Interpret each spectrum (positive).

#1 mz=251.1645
81.0702:303[C6H9+] 95.0856:426[C7H11+] 97.0649:350[C6H9O+] 105.0700:301[C8H9+] 107.0856:424[C8H11+] 109.1013:308[C8H13+] 119.0855:349[C9H11+] 121.1013:372[C9H13+] 123.0805:297[C8H11O+] 131.0856:303[C10H11+] 133.1015:307[C10H13+] 135.0806:380[C9H11O+] 145.1014:425[C11H13+] 147.1170:367[C11H15+] 149.0964:650[C10H13O+] 159.1170:359[C12H15+] 173.0965:301[C12H13O+] 173.1329:402[C13H17+] 177.0912:720[C11H13O2+] 191.1068:534[C12H15O2+] 191.1433:573[C13H19O+] 193.1224:257[C12H17O2+] 205.1590:401[C14H21O+] 207.1379:328[C13H19O2+] 219.1021:460 219.1376:286 233.1540:931[C15H21O2+] 251.1652:999[C15H23O3+ (precursor)]
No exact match. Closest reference: Walleminone, C=C1CC(O)C(O)C(C)C(=O)CC2C1CC2(C)C ([M+H-H2O]+ 235.1693), shifted by +15.9949 (+O). That gives C15H23O3+. The formula is firmer than the structure. It comes off at 539 s.

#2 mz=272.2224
81.0701:75[C6H9+] 83.0858:48[C6H11+] 85.1014:21 93.0700:39 95.0856:127[C7H11+] 97.0649:21 97.1013:41[C7H13+] 107.0856:36 109.1013:109[C8H13+] 111.0806:23 111.1170:20 121.1013:83[C9H13+] 123.1169:26 124.1122:34 135.1170:78[C10H15+] 138.1279:55[C9H16N+] 149.1327:28 152.1435:76[C10H18N+] 166.1593:40 191.1796:86[C14H23+] 195.1380:27 208.2062:207[C14H26N+] 209.1902:44[C14H25O+] 218.1906:32 226.2168:52[C14H28NO+] 236.2012:82[C15H26NO+] 237.1853:62[C15H25O2+] 254.2118:999[C15H28NO2+]
Likely formula C15H29NO3 ([M+H]+, ion C15H30NO3+). Confidence 0.98. It comes off at 532 s.
Ranked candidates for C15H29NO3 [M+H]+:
  15-amino-15-oxopentadecanoic acid, NC(=O)CCCCCCCCCCCCCC(=O)O (in silico): 16%
  none of these: 84%

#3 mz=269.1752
81.0702:51[C6H9+] 83.0494:90[C5H7O+] 95.0856:47[C7H11+] 99.0443:37 105.0700:41[C8H9+] 107.0857:45[C8H11+] 109.1014:67[C8H13+] 111.0442:999[C6H7O2+] 119.0857:92[C9H11+] 121.1013:161[C9H13+] 125.0598:71[C7H9O2+] 125.0963:38 131.0856:39 133.1013:58[C10H13+] 143.0705:55[C7H11O3+] 157.1015:53[C12H13+] 159.1171:166[C12H15+] 161.0963:47 173.1327:55[C13H17+] 177.0912:39 177.1275:42[C12H17O+] 183.1172:55[C14H15+] 201.1277:60[C14H17O+] 207.1383:72[C13H19O2+] 219.1382:116[C14H19O2+] 233.1540:74[C15H21O2+] 237.1489:61[C14H21O3+] 269.1750:48[C15H25O4+ (precursor)]
Likely formula C15H24O4 ([M+H]+, ion C15H25O4+). Confidence 0.75. It comes off at 526 s.

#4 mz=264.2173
75.0444:74[C3H7O2+] 97.0650:201[C6H9O+] 97.1013:51[C7H13+] 99.0806:181[C6H11O+] 115.0756:999[C6H11O2+] 115.1120:416[C7H15O+] 117.0549:22 117.0912:65[C6H13O2+] 133.0858:52[C6H13O3+] 159.1174:32 173.1540:185[C10H21O2+] 187.1122:42 219.1388:36 228.2328:114 229.1237:56 246.1153:21 246.1548:25 247.1348:58 247.1695:24 247.1909:271[C13H27O4+]
Likely formula C13H26O4 ([M+NH4]+, ion C13H30NO4+). Confidence 0.96. It comes off at 525 s.

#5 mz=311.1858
81.0701:227[C6H9+] 93.0701:180[C7H9+] 95.0856:250[C7H11+] 101.0598:833[C5H9O2+] 107.0856:212[C8H11+] 109.0650:431[C7H9O+] 109.1013:207[C8H13+] 119.0857:222[C9H11+] 121.1014:202[C9H13+] 123.0805:222[C8H11O+] 129.0547:999[C6H9O3+] 133.1014:169[C10H13+] 135.0804:165[C9H11O+] 137.0964:151[C9H13O+] 145.1013:164[C11H13+] 147.1171:168[C11H15+] 149.0963:151[C10H13O+] 156.9956:180 165.1277:234[C11H17O+] 177.0912:184[C11H13O2+] 191.1071:194[C12H15O2+] 219.1022:170 219.1378:188[C14H19O2+] 233.1538:491[C15H21O2+] 251.1639:241[C15H23O3+] 261.1490:538[C16H21O3+] 279.1593:585[C16H23O4+] 294.0877:453
Ion formula probably C17H27O5+. Confidence 0.84. It comes off at 540 s.

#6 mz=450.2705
83.0494:89[C5H7O+] 83.0857:46[C6H11+] 95.0855:38 97.0650:45[C6H9O+] 97.1012:31 101.0598:197[C5H9O2+] 107.0856:44[C8H11+] 111.0442:562[C6H7O2+] 111.0806:45[C7H11O+] 115.0755:184[C6H11O2+] 125.0963:61[C8H13O+] 129.0547:476[C6H9O3+] 133.1012:34 135.0807:38 143.0705:525[C7H11O3+] 147.0654:202[C6H11O4+] 161.0812:712[C7H13O4+] 175.0969:51[C8H15O4+] 183.1019:180[C10H15O3+] 201.1123:381[C10H17O4+] 213.1125:66[C11H17O4+] 215.1282:999[C11H19O4+] 231.1221:82[C11H19O5+] 233.1372:54 259.1541:62[C13H23O5+] 329.1608:31 361.1863:123[C17H29O8+] 415.2223:58
Likely formula C21H36O9 ([M+NH4]+, ion C21H40NO9+). Confidence 0.97. It comes off at 530 s.

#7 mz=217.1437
77.0059:54 79.0545:127[C6H7+] 81.0701:41[C6H9+] 83.0130:33 83.0857:41[C6H11+] 85.0650:41[C5H9O+] 87.0442:61[C4H7O2+] 91.0213:54 93.0336:67[C6H5O+] 93.0700:114[C7H9+] 97.0285:35 97.1013:99[C7H13+] 99.0442:240[C5H7O2+] 99.0805:999[C6H11O+] 105.0370:40 107.0493:43[C7H7O+] 107.0856:410[C8H11+] 109.1012:26 111.0441:119[C6H7O2+] 111.1169:45[C8H15+] 113.0598:44[C6H9O2+] 115.0390:134[C5H7O3+] 117.0699:81[C9H9+] 125.0962:148[C8H13O+] 135.0805:289[C9H11O+] 153.0911:223[C9H13O2+] 185.1174:586[C10H17O3+] 199.1118:52
Likely formula C11H20O4 ([M+H]+, ion C11H21O4+). Confidence 0.98. It comes off at 526 s.

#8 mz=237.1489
81.0701:146[C6H9+] 83.0494:185[C5H7O+] 93.0699:134[C7H9+] 95.0857:147[C7H11+] 107.0856:203[C8H11+] 109.0649:127[C7H9O+] 109.1012:149[C8H13+] 111.0442:999[C6H7O2+] 119.0857:269[C9H11+] 121.1013:351[C9H13+] 123.0805:302[C8H11O+] 133.1013:166[C10H13+] 135.0807:122[C9H11O+] 135.1168:125[C10H15+] 145.1012:140[C11H13+] 149.0963:129[C10H13O+] 159.1170:326[C12H15+] 163.1119:158[C11H15O+] 177.0729:179 177.0905:154[C11H13O2+] 177.1275:270[C12H17O+] 179.1068:184[C11H15O2+] 191.0882:205 191.1431:124[C13H19O+] 205.1224:195[C13H17O2+] 207.1381:426[C13H19O2+] 219.1384:266[C14H19O2+] 237.1486:246[C14H21O3+ (precursor)]
Ion formula C14H21O3+; adduct and structure open. Confidence 1.00. It comes off at 525 s.

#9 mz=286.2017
81.0702:40 83.0494:59[C5H7O+] 95.0857:28 99.0441:44[C5H7O2+] 105.0700:29 109.1014:40 111.0442:999[C6H7O2+] 115.0391:32 119.0857:70[C9H11+] 121.1014:172[C9H13+] 123.0806:48[C8H11O+] 133.1014:32 143.0704:109[C7H11O3+] 155.1068:38 157.1015:44[C12H13+] 159.1171:158[C12H15+] 161.0963:40 173.1328:51[C13H17+] 177.1274:37 179.1070:44 183.1170:58[C14H15+] 201.1275:81[C14H17O+] 219.1383:197[C14H19O2+] 223.1695:29 233.1539:163[C15H21O2+] 237.1488:190[C14H21O3+] 251.1646:72[C15H23O3+] 269.1752:69[C15H25O4+]
Ion formula C15H28NO4+; adduct and structure open. Confidence 1.00. It comes off at 525 s.

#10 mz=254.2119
79.0545:55[C6H7+] 81.0702:193[C6H9+] 83.0857:129[C6H11+] 93.0701:111[C7H9+] 95.0857:306[C7H11+] 97.0649:62[C6H9O+] 97.1013:104[C7H13+] 107.0857:118[C8H11+] 109.1014:276[C8H13+] 111.0808:67[C7H11O+] 121.1013:191[C9H13+] 123.1170:61[C9H15+] 124.1123:68[C8H14N+] 135.1169:167[C10H15+] 138.1279:113[C9H16N+] 149.1327:86[C11H17+] 152.1436:170[C10H18N+] 166.1593:87[C11H20N+] 191.1797:154[C14H23+] 208.2063:358[C14H26N+] 209.1906:102[C14H25O+] 218.1906:58[C15H24N+] 222.1572:55 226.2169:85[C14H28NO+] 236.1727:61 236.2016:131[C15H26NO+] 237.1491:55 254.2125:999[C15H28NO2+ (precursor)]
Ion formula C15H28NO2+; adduct and structure open. Confidence 0.99. It comes off at 533 s.

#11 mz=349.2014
81.0702:211[C6H9+] 93.0700:220[C7H9+] 95.0857:256[C7H11+] 107.0857:354[C8H11+] 109.1013:180[C8H13+] 119.0858:260[C9H11+] 121.1013:245[C9H13+] 133.1015:198[C10H13+] 135.0808:213[C9H11O+] 149.0964:189[C10H13O+] 159.1168:221[C12H15+] 161.0965:230[C11H13O+] 163.1120:189[C11H15O+] 173.0962:180[C12H13O+] 193.0857:178[C11H13O3+] 197.1326:192[C15H17+] 203.1072:230[C13H15O2+] 211.1489:178[C16H19+] 219.1018:242[C13H15O3+] 229.1231:260[C15H17O2+] 257.1539:414[C17H21O2+] 271.1695:300[C18H23O2+] 275.1648:212[C17H23O3+] 285.1850:414[C19H25O2+] 303.1961:250[C19H27O3+] 313.1799:389[C20H25O3+] 331.1909:565[C20H27O4+] 349.2015:999[C20H29O5+ (precursor)]
Ion formula C20H29O5+; adduct and structure open. Confidence 1.00. It comes off at 538 s.

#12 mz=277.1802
81.0702:164[C6H9+] 93.0700:97[C7H9+] 95.0856:121[C7H11+] 107.0857:147[C8H11+] 109.0649:118[C7H9O+] 111.0442:146[C6H7O2+] 119.0857:148[C9H11+] 121.1013:130[C9H13+] 131.0858:102[C10H11+] 133.1013:97[C10H13+] 137.0599:999[C8H9O2+] 147.1170:111[C11H15+] 149.0965:117[C10H13O+] 157.0498:174 157.1016:125[C12H13+] 159.1173:99[C12H15+] 161.0964:142[C11H13O+] 171.1169:103[C13H15+] 171.1382:409[C10H19O2+] 175.1119:140[C12H15O+] 199.1117:114[C14H15O+] 217.1226:168[C14H17O2+] 231.1388:118[C15H19O2+] 231.1747:163[C16H23O+] 245.1179:103 259.1338:175 259.1697:219[C17H23O2+] 277.1803:496[C17H25O3+ (precursor)]
Ion formula C17H25O3+; adduct and structure open. Confidence 0.99. It comes off at 539 s.

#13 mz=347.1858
81.0702:197[C6H9+] 95.0857:238[C7H11+] 105.0699:185[C8H9+] 107.0858:229[C8H11+] 109.1015:193[C8H13+] 119.0856:195[C9H11+] 121.1013:516[C9H13+] 123.0804:196[C8H11O+] 133.1014:249[C10H13+] 135.0806:270[C9H11O+] 145.1015:233[C11H13+] 157.1014:219[C12H13+] 159.1172:318[C12H15+] 161.1325:267[C12H17+] 171.1172:208[C13H15+] 185.1329:221[C14H17+] 199.1481:199[C15H19+] 205.1226:185[C13H17O2+] 221.1536:342[C14H21O2+] 229.1234:204[C15H17O2+] 241.1589:209[C17H21O+] 245.1547:210[C16H21O2+] 259.1703:180[C17H23O2+] 269.1548:302[C18H21O2+] 283.1709:202 287.1658:286 329.1760:394[C20H25O4+] 347.1865:999[C20H27O5+ (precursor)]
Ion formula C20H27O5+; adduct and structure open. Confidence 1.00. It comes off at 524 s.

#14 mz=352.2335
83.0858:24 89.0599:47[C4H9O2+] 95.0857:22 99.0442:228[C5H7O2+] 101.0599:327[C5H9O2+] 101.0963:69[C6H13O+] 107.0857:29 129.0548:387[C6H9O3+] 145.1015:20 167.1073:24 173.0811:999[C8H13O4+] 185.1324:22 189.1486:110[C10H21O3+] 201.1638:22 257.1539:31 271.1699:35 275.1642:23 289.1800:37 299.1647:32 299.2014:25 303.1599:24 317.1752:75 317.2115:39 335.1484:29 335.1860:76
Likely formula C16H30O7 ([M+NH4]+, ion C16H34NO7+). Confidence 0.95. It comes off at 531 s.
Ranked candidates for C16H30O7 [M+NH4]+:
  CCCCOCCOCCOCCOC(=O)CCCC(=O)OC (in silico): 18%
  none of these: 82%

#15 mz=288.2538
85.1014:39[C6H13+] 88.0758:999[C4H10NO+] 95.0856:24[C7H11+] 106.0863:596[C4H12NO2+] 153.0910:25 171.1019:23 227.2008:437[C14H27O2+] 288.2542:313[C16H34NO3+ (precursor)]
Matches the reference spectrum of Lauryl diethanolamide. Formula C16H33NO3, ion [M+H]+, structure CCCCCCCCCCCC(=O)N(CCO)CCO. The spectrum does not place double bonds or branches. It comes off at 535 s.

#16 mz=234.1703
79.0545:38 93.0337:22 93.0700:53[C7H9+] 99.0442:107[C5H7O2+] 99.0805:715[C6H11O+] 107.0856:167[C8H11+] 111.0442:52[C6H7O2+] 115.0391:48[C5H7O3+] 117.0700:28 125.0962:75[C8H13O+] 135.0806:174[C9H11O+] 143.1068:75[C8H15O2+] 153.0912:225[C9H13O2+] 185.1174:999[C10H17O3+] 217.1435:27
Likely formula C11H20O4 ([M+NH4]+, ion C11H24NO4+). Confidence 0.96. It comes off at 528 s.

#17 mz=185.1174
79.0545:563[C6H7+] 81.0701:111[C6H9+] 83.0130:224[C4H3O2+] 83.0493:110[C5H7O+] 84.9599:65 85.0650:140[C5H9O+] 87.0442:362[C4H7O2+] 91.0543:79[C7H7+] 93.0336:311[C6H5O+] 93.0700:270[C7H9+] 97.0285:126[C5H5O2+] 97.0649:80[C6H9O+] 97.1013:97[C7H13+] 99.0442:510[C5H7O2+] 107.0493:138[C7H7O+] 107.0856:999[C8H11+] 109.0648:66[C7H9O+] 111.0442:275[C6H7O2+] 113.0598:122[C6H9O2+] 115.0391:394[C5H7O3+] 117.0700:186[C9H9+] 117.9799:67 125.0599:70[C7H9O2+] 125.0962:247[C8H13O+] 129.0547:66[C6H9O3+] 135.0806:413[C9H11O+] 153.0912:143[C9H13O2+] 185.1173:113[C10H17O3+ (precursor)]
Ion formula C10H17O3+; adduct and structure open. Confidence 0.99. It comes off at 527 s.

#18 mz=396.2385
121.1013:110[C9H13+] 133.1013:40 159.1170:126[C12H15+] 161.1327:54[C12H17+] 187.1118:43[C13H15O+] 201.1275:86[C14H17O+] 205.1226:88[C13H17O2+] 221.1540:221[C14H21O2+] 229.1229:99 231.1023:42 241.1586:52 245.1540:84[C16H21O2+] 247.1331:109[C15H19O3+] 259.1694:69[C17H23O2+] 269.1538:56[C18H21O2+] 287.1644:77[C18H23O3+] 301.1436:44[C18H21O4+] 301.1800:46[C19H25O3+] 305.1753:53[C18H25O4+] 315.1957:39 329.1753:84[C20H25O4+] 343.1913:37 347.1509:46 347.1858:999[C20H27O5+] 361.1639:54 361.2014:90[C21H29O5+] 379.1746:70 379.2131:47[C21H31O6+]
Likely formula C21H30O6 ([M+NH4]+, ion C21H34NO6+). Confidence 0.99. It comes off at 524 s.

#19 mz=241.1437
79.0545:65[C6H7+] 81.0701:81[C6H9+] 83.0857:38 91.0543:20 93.0700:110[C7H9+] 95.0492:28 95.0856:184[C7H11+] 97.0649:22 99.0441:25 105.0700:23 107.0492:38 107.0856:123[C8H11+] 109.1012:29 117.0699:29 119.0856:62[C9H11+] 121.0649:32 121.1012:109[C9H13+] 125.0599:28 135.1169:399[C10H15+] 145.1013:192[C11H13+] 163.1119:651[C11H15O+] 181.1224:144[C11H17O2+] 209.1173:89[C12H17O3+] 223.1693:33 227.1280:999[C12H19O4+] 241.1427:27[C13H21O4+ (precursor)]
Likely formula C13H20O4 ([M+H]+, ion C13H21O4+). Confidence 0.99. It comes off at 522 s.

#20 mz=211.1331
81.0702:86[C6H9+] 93.0701:65[C7H9+] 95.0493:102[C6H7O+] 95.0857:128[C7H11+] 97.0649:126[C6H9O+] 105.0701:73[C8H9+] 107.0858:95[C8H11+] 109.0649:64[C7H9O+] 109.1014:76[C8H13+] 119.0857:127[C9H11+] 121.1013:62[C9H13+] 123.0441:116[C7H7O2+] 123.0805:61[C8H11O+] 133.0285:179 133.1015:115[C10H13+] 135.1169:107[C10H15+] 137.0600:77[C8H9O2+] 137.0964:70[C9H13O+] 141.0548:999[C7H9O3+] 151.0757:166[C9H11O2+] 151.1120:219[C10H15O+] 153.0912:82[C9H13O2+] 155.0707:70[C8H11O3+] 175.1482:100 179.1068:65[C11H15O2+] 193.1225:251[C12H17O2+] 193.1591:57 211.1325:373[C12H19O3+ (precursor)]
Ion formula C12H19O3+; adduct and structure open. Confidence 1.00. It comes off at 539 s.

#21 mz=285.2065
79.0545:28 81.0701:59[C6H9+] 83.0858:131[C6H11+] 85.0650:37 93.0701:34 95.0856:54[C7H11+] 97.0650:25 97.1013:40 105.0701:38 107.0857:173[C8H11+] 109.0649:99[C7H9O+] 109.1013:32 111.0444:24 119.0856:29 121.1014:78[C9H13+] 123.0806:36 125.0964:88[C8H13O+] 131.0858:51[C10H11+] 133.1014:29 139.1118:28 147.1169:29 149.0963:131[C10H13O+] 167.1069:999[C10H15O2+] 185.1176:87[C10H17O3+] 189.1279:25 193.0859:22 253.1436:29 267.1366:24
Ion formula C16H29O4+; adduct and structure open. Confidence 0.99. It comes off at 533 s.

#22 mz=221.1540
81.0337:49[C5H5O+] 81.0701:42[C6H9+] 85.0650:54[C5H9O+] 93.0700:175[C7H9+] 95.0492:999[C6H7O+] 95.0856:80[C7H11+] 105.0700:94[C8H9+] 107.0856:82[C8H11+] 119.0857:114[C9H11+] 121.0648:39 121.1013:83[C9H13+] 123.0806:54[C8H11O+] 133.1013:82[C10H13+] 135.1170:59[C10H15+] 143.0858:70[C11H11+] 145.1013:102[C11H13+] 147.0805:63[C10H11O+] 147.1169:51[C11H15+] 157.1014:46[C12H13+] 159.1171:69[C12H15+] 161.0963:124[C11H13O+] 161.1327:125[C12H17+] 163.1119:81[C11H15O+] 175.1483:69[C13H19+] 177.1276:54[C12H17O+] 185.1327:143[C14H17+] 203.1433:224[C14H19O+] 221.1537:327[C14H21O2+ (precursor)]
Ion formula C14H21O2+; adduct and structure open. Confidence 1.00. It comes off at 541 s.

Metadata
Source given for the study: environmental samples
MS platform: Q Exactive
Study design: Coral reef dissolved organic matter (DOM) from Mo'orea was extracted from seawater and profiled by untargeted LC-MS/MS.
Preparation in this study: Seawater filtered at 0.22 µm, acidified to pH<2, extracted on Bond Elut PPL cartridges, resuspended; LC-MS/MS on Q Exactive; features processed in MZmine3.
Method: Q Exactive LC-MS/MS, PPL extract
Setting: coral reef, Mo'orea
Material: seawater DOM (PPL extract)
Data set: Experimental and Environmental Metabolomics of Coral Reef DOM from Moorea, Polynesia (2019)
